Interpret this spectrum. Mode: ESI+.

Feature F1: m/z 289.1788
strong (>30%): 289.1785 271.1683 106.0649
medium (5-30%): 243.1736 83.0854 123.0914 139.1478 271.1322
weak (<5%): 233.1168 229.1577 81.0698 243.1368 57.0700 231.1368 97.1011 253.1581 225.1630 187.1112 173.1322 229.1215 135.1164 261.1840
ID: Main product ions: 271.1683 C18H23O2+, 243.1736 C17H23O+, 139.1478 C10H19+, 83.0854 C6H11+. Composition C18H25O3+; not identified further. Estimated probability 0.99. It comes off at 16.3 min.

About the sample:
Instrument: Q Exactive HF
Material: river surface water
Extract: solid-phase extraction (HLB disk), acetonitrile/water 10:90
Method: LC-HRMS Q Exactive HF, positive mode
Setting: river, Luxembourg monitoring
Data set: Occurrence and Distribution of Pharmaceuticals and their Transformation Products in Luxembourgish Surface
